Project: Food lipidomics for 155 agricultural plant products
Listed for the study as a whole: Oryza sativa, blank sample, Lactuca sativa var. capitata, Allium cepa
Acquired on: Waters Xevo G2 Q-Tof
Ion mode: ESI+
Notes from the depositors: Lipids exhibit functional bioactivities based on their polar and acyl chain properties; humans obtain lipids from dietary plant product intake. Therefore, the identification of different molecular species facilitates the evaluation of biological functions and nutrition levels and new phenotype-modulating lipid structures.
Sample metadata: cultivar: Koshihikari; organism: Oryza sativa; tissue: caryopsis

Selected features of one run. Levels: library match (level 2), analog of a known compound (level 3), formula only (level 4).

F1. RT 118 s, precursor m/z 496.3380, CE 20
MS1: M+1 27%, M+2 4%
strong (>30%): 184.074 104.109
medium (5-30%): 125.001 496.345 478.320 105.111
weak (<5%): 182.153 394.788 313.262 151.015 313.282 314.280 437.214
Fragment formulas: 184.074 C5H15NO4P+, 125.001 C2H6O4P+. Composition C24H51NO7P+; not identified further. Class: Glycerophospholipids.

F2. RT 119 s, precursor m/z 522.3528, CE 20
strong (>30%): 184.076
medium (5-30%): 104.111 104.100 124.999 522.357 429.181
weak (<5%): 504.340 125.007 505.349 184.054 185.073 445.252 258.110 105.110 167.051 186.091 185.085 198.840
Fragment formulas: 184.076 C12H10NO+, 124.999 C2H6O4P+. Composition C26H53NO7P+; not identified further.

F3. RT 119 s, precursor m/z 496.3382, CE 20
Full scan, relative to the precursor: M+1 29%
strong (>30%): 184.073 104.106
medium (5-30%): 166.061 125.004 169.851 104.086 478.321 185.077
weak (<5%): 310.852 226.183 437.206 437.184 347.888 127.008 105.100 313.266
Fragment formulas: 184.073 C5H15NO4P+, 104.106 C5H14NO+. LPC 16:0, C24H50NO7P, [M+H]+; lysophosphatidylcholine by its class-specific fragments.

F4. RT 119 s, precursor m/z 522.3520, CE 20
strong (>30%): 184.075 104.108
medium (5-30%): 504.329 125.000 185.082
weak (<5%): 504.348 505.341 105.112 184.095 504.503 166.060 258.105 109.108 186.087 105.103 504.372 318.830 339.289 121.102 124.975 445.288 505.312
Fragment formulas: 125.000 C2H6O4P+, 104.108 C5H14NO+. Level 3: LPC 18:1 | C26H52NO7P | [M+H]+. The chain is known only by its carbons and double bonds.

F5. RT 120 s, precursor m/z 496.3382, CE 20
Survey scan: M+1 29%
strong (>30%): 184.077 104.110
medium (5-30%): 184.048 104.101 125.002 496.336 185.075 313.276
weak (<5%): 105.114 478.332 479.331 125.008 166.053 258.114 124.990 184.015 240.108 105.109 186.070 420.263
Neutral losses: H2O (water) to 478.332. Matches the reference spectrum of LPC 16:0: C24H51NO7P, ion [M]+.

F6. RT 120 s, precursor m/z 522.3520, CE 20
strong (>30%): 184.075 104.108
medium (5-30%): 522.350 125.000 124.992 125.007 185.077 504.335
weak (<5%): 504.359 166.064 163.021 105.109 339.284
Assigned ions: 184.075 C12H10NO+, 125.000 C2H6O4P+, 104.108 C5H14NO+. Lipid: LPC 18:1 (C26H52NO7P, [M+H]+).

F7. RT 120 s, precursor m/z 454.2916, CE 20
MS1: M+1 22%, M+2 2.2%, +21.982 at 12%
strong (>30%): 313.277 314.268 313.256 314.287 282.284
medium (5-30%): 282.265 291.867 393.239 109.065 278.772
Peaks explained: 393.239 C19H38O6P+, 314.268 C18H36NO3+, 109.065 C7H9O+. LPE 16:0, C21H44NO7P, [M+H]+; lysophosphatidylethanolamine by its class-specific fragments. The spectrum gives chain length, not branching or attachment site.

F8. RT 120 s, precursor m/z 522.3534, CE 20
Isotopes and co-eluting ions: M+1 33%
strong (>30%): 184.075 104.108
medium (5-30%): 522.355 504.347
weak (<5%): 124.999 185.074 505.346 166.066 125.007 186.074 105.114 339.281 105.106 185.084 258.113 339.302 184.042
Main product ions: 504.347 C26H51NO6P+, 184.075 C12H10NO+, 104.108 C5H14NO+. Fragments are those of a lysophosphatidylcholine. Mass fits LPC 18:1, C26H52NO7P, as [M+H]+. The chain is known only by its carbons and double bonds.

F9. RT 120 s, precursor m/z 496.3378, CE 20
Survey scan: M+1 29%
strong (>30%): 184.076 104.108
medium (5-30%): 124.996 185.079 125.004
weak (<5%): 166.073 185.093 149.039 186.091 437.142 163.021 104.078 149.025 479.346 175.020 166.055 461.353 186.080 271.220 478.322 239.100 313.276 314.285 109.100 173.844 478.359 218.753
Fragment formulas: 313.276 C19H37O3+, 184.076 C12H10NO+, 104.108 C5H14NO+. Level 3: C24H50NO7P | [M+H]+ | LPC 16:0 or isomer. Branching and the place of the chain on the backbone are not determined.

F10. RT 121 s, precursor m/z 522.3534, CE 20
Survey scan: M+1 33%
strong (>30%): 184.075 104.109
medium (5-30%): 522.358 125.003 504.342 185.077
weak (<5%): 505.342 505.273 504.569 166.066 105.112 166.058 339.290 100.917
Fragment formulas: 504.342 C26H51NO6P+, 339.290 C21H39O3+, 166.066 C12H8N+. [M+H]+ of LPC 18:1, C26H52NO7P; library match, given at the level the spectrum supports. The chain is known only by its carbons and double bonds.

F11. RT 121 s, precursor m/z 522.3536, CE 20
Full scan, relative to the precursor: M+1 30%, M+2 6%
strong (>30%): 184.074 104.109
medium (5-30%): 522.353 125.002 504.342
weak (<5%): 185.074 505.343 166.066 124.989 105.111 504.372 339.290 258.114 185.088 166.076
Peaks explained: 504.342 C26H51NO6P+, 339.290 C21H39O3+. C26H52NO7P, seen as [M+H]+: LPC 18:1. The chain is known only by its carbons and double bonds.

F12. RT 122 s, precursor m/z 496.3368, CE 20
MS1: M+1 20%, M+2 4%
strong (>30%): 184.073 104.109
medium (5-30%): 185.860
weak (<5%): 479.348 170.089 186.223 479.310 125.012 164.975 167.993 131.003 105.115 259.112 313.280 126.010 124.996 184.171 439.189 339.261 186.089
Composition C24H51NO7P+; not identified further. Class: Glycerophospholipids.

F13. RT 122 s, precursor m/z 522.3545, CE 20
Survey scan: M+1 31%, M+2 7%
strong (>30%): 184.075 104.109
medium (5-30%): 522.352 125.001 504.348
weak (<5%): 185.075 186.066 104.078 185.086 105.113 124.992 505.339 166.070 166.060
Composition C26H53NO7P+; not identified further.

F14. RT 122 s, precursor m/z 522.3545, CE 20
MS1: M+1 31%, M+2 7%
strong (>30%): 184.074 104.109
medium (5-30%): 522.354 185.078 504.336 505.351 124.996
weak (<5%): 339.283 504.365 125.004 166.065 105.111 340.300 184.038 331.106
Composition C26H53NO7P+; not identified further.

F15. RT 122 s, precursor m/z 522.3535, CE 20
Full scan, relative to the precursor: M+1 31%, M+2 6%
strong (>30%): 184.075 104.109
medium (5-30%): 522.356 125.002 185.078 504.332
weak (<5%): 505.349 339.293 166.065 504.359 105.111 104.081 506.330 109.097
Composition C26H53NO7P+; not identified further.

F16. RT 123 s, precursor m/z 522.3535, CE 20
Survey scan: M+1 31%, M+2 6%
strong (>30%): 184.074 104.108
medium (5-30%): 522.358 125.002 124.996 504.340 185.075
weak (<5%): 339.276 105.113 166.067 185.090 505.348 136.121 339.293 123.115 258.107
Lipid: LPC 18:1 (C26H52NO7P, [M+H]+).

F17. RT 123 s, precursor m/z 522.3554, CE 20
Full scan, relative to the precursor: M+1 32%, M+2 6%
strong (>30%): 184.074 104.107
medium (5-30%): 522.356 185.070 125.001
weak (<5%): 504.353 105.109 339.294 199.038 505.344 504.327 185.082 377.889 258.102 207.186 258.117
Peaks explained: 184.074 C5H15NO4P+, 125.001 C2H6O4P+, 104.107 C5H14NO+. lysophosphatidylcholine; LPC 18:1; C26H52NO7P; [M+H]+.

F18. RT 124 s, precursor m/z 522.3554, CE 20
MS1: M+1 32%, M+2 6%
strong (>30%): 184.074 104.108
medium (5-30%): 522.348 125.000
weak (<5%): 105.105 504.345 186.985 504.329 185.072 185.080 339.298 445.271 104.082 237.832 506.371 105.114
Lipid: LPC 18:1 (C26H52NO7P, [M+H]+).

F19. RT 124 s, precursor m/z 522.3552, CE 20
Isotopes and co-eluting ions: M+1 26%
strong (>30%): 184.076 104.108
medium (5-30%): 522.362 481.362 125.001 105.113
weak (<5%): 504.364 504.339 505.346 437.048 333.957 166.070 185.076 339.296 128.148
Main product ions: 184.076 C12H10NO+, 125.001 C2H6O4P+, 104.108 C5H14NO+. Composition C26H53NO7P+; not identified further.

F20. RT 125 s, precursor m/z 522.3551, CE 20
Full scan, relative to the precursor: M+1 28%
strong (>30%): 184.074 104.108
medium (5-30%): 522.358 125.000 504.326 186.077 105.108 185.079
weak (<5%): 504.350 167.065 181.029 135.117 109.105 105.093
Assigned ions: 184.074 C5H15NO4P+, 125.000 C2H6O4P+, 104.108 C5H14NO+. LPC 18:1, C26H52NO7P, [M+H]+; lysophosphatidylcholine by its class-specific fragments. Double-bond position and branching are not determined.

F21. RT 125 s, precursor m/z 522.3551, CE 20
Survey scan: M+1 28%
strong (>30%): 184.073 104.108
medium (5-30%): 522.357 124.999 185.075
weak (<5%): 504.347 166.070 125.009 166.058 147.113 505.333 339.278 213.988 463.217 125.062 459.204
Main product ions: 184.073 C5H15NO4P+, 104.108 C5H14NO+. Level 3: LPC 18:1 | C26H52NO7P | [M+H]+.

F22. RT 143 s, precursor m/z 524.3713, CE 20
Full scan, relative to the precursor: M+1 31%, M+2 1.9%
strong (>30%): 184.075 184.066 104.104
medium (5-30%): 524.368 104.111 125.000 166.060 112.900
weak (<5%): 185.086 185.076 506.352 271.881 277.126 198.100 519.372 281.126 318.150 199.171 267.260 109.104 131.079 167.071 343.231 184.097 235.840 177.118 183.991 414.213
Fragment formulas: 184.075 C12H10NO+, 125.000 C2H6O4P+. Composition C26H55NO7P+; not identified further.
